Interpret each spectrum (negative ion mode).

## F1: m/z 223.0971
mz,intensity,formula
139.0764,999,C8H11O2- (loss of C4H4O2)
140.0798,28,
179.1076,73,C11H15O2- (loss of CO2)
223.0973,57,C12H15O4- (precursor)
Identity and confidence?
Composition C12H15O4-; not identified further. Confidence 0.99.

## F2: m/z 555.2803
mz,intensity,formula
59.0138,999,C2H3O2-
71.0137,76,C3H3O2-
85.0293,64,C4H5O2-
87.0085,104,C3H3O3-
89.0242,31,
101.0241,49,C4H5O3-
113.0241,72,C5H5O3-
141.0555,26,
495.2604,94,C26H39O9- (loss of C2H4O2)
513.2691,83,C26H41O10- (loss of C2H2O)
Annotation?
Composition C28H43O11-; not identified further. Confidence 0.98.

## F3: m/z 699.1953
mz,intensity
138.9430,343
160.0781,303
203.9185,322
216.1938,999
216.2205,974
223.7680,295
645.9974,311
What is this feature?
No confident match or formula.

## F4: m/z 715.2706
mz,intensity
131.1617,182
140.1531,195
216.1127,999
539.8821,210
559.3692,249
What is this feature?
Unknown.

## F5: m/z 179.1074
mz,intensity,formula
65.0395,21,
67.0189,19,
80.0267,399,C5H4O-•
81.0344,709,C5H5O- (loss of C6H10O)
97.0656,19,
109.0294,26,
137.0968,130,C9H13O- (loss of C2H2O)
179.1074,999,C11H15O2- (precursor)
Identity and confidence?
Likely formula C11H16O2 ([M-H]-, ion C11H15O2-). Confidence 0.99.
Possible structures for C11H16O2 [M-H]- (probability): 1-(furan-2-yl)heptan-2-one, CCCCCC(=O)Cc1ccco1: 0.16; Olivetol, CCCCCc1cc(O)cc(O)c1: 0.06; not listed: 0.78

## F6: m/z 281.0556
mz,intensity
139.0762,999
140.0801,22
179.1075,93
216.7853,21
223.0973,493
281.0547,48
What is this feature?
Not annotated.

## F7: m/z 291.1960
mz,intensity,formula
139.0761,197,C8H11O2-
140.0796,12,
148.0888,15,
163.1122,13,C11H15O-
165.1281,228,C11H17O-
179.1072,17,C11H15O2-
223.0972,93,
247.2062,119,C17H27O- (loss of CO2)
273.1856,70,C18H25O2- (loss of H2O)
291.1961,999,C18H27O3- (precursor)
What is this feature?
Likely formula C18H28O3 ([M-H]-, ion C18H27O3-). Class: Fatty Acyls. Confidence 0.93.
Possible structures for C18H28O3 [M-H]- (probability): 8-[3-oxo-2-[(E)-pent-2-enyl]cyclopenten-1-yl]octanoic acid, CCC=CCC1=C(CCCCCCCC(=O)O)CCC1=O: 0.28; 10-OPDA, CCC=CCC1C=CC(=O)C1CCCCCCCC(=O)O: 0.12; CCCCC=CC1CCC(=O)C1CC=CCCCC(=O)O: 0.04; not listed: 0.56

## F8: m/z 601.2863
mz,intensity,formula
59.0138,999,C2H3O2-
71.0138,124,C3H3O2-
78.9590,65,
85.0295,56,C4H5O2-
87.0084,72,C3H3O3-
269.0455,55,C15H9O5-
495.2599,85,C26H39O9-
497.2771,61,
513.2671,59,
515.2828,72,
What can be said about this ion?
Composition C29H45O13-; not identified further. This ion alone may not settle the call. Confidence 0.91.
